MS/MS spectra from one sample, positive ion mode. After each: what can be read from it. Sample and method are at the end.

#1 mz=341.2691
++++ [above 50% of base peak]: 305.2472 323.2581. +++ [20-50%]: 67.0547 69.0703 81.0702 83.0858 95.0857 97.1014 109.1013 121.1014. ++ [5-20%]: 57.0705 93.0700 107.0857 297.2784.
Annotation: Composition C20H37O4+; not identified further. (p = 1.00). Eluted at 316 s.
Assigned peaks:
  57.0705 C4H9+
  67.0547 C5H7+
  69.0703 C5H9+
  81.0702 C6H9+
  83.0858 C6H11+
  93.0700 C7H9+
  95.0857 C7H11+
  97.1014 C7H13+
  107.0857 C8H11+
  109.1013 C8H13+
  297.2784 C19H37O2+
  305.2472 C20H33O2+
  323.2581 C20H35O3+

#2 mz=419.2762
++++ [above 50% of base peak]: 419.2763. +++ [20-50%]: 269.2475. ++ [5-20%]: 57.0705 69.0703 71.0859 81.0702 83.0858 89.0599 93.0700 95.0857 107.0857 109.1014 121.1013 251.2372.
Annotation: Ion C23H40NaO5+, likely [M+Na]+ of C23H40O5; structure open. Another ion of the same compound would help confirm this. (p = 0.91). Eluted at 326 s.
Assigned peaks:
  57.0705 C4H9+
  69.0703 C5H9+
  71.0859 C5H11+
  81.0702 C6H9+
  83.0858 C6H11+
  93.0700 C7H9+
  95.0857 C7H11+
  107.0857 C8H11+
  109.1014 C8H13+
  251.2372 C17H31O+
  269.2475 C17H33O2+
  419.2763 precursor

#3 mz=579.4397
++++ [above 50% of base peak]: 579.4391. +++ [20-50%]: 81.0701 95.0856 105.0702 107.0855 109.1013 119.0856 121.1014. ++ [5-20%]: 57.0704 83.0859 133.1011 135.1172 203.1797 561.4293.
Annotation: Composition C38H59O4+; not identified further. (p = 0.98). Eluted at 359 s.
Assigned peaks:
  57.0704 C4H9+
  81.0701 C6H9+
  83.0859 C6H11+
  95.0856 C7H11+
  105.0702 C8H9+
  107.0855 C8H11+
  109.1013 C8H13+
  119.0856 C9H11+
  135.1172 C10H15+
  203.1797 C15H23+
  561.4293 C38H57O3+
  579.4391 precursor

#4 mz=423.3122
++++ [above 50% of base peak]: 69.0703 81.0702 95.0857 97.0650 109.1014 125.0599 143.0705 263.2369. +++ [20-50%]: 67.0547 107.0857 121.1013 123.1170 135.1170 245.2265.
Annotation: Ion C25H43O5+, likely [M+H]+ of C25H42O5; structure open. (p = 0.80). Eluted at 321 s.
Assigned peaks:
  67.0547 C5H7+
  69.0703 C5H9+
  81.0702 C6H9+
  95.0857 C7H11+
  97.0650 C6H9O+
  107.0857 C8H11+
  109.1014 C8H13+
  123.1170 C9H15+
  125.0599 C7H9O2+
  135.1170 C10H15+
  143.0705 C7H11O3+
  245.2265 C18H29+
  263.2369 C18H31O+

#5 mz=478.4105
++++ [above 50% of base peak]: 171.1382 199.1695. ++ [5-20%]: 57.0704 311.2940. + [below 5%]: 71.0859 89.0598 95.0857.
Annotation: Ion C26H56NO6+, likely [M+NH4]+ of C26H52O6; structure open. Class: Fatty Acyls. (p = 0.96). Eluted at 359 s.
Assigned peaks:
  57.0704 C4H9+
  71.0859 C5H11+
  95.0857 C7H11+
  171.1382 C10H19O2+
  199.1695 C12H23O2+
Structure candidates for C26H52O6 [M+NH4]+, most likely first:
  2-[2-[2-(2-octoxyethoxy)ethoxy]ethoxy]ethyl decanoate, CCCCCCCCCC(=O)OCCOCCOCCOCCOCCCCCCCC, p=7%
  2-[2-[2-(2-hydroxyethoxy)ethoxy]ethoxy]ethyl octadecanoate, CCCCCCCCCCCCCCCCCC(=O)OCCOCCOCCOCCO, p=6%
  2-[2-[2-(2-decoxyethoxy)ethoxy]ethoxy]ethyl octanoate, CCCCCCCCCCOCCOCCOCCOCCOC(=O)CCCCCCC, p=4%
  other, p=83%

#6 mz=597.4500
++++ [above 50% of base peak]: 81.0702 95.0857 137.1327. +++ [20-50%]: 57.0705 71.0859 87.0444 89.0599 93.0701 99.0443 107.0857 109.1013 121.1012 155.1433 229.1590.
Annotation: Composition C38H61O5+; not identified further. Another ion of the same compound would help confirm this. (p = 0.90). Eluted at 359 s.
Assigned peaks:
  57.0705 C4H9+
  71.0859 C5H11+
  81.0702 C6H9+
  87.0444 C4H7O2+
  93.0701 C7H9+
  95.0857 C7H11+
  99.0443 C5H7O2+
  107.0857 C8H11+
  109.1013 C8H13+
  137.1327 C10H17+
  155.1433 C10H19O+
  229.1590 C16H21O+

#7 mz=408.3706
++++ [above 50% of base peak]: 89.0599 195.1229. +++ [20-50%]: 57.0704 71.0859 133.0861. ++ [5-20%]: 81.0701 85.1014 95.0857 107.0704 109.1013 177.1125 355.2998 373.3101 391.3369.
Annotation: Ion C22H50NO5+, likely [M+NH4]+ of C22H46O5; structure open. (p = 0.92). Eluted at 342 s.
Assigned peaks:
  57.0704 C4H9+
  71.0859 C5H11+
  81.0701 C6H9+
  85.1014 C6H13+
  95.0857 C7H11+
  107.0704 C4H11O3+
  109.1013 C8H13+
  195.1229 C8H19O5+
Structure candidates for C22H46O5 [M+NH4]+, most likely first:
  2-[2-[2-(2-tetradecoxyethoxy)ethoxy]ethoxy]ethanol, CCCCCCCCCCCCCCOCCOCCOCCOCCO, p=44%
  other, p=56%

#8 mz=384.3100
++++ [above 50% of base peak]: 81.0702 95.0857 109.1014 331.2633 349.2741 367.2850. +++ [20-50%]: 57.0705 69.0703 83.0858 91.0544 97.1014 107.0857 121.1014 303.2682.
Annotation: Ion C22H42NO4+, likely [M+NH4]+ of C22H38O4; structure open. (p = 0.96). Eluted at 336 s.
Assigned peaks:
  57.0705 C4H9+
  69.0703 C5H9+
  81.0702 C6H9+
  83.0858 C6H11+
  91.0544 C7H7+
  95.0857 C7H11+
  97.1014 C7H13+
  107.0857 C8H11+
  109.1014 C8H13+
  303.2682 C21H35O+
  331.2633 C22H35O2+
  349.2741 C22H37O3+
  367.2850 C22H39O4+

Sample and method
Species: Homo sapiens
Instrument: Q Exactive
Sample metadata: method: C18 positive ESI, Q Exactive; clinical group: healthy; material: vagina; extract: ethanol-water (9:1)
Data set: Amerindians UrbanizationGradient
Tags: feces, urine, skin, urban
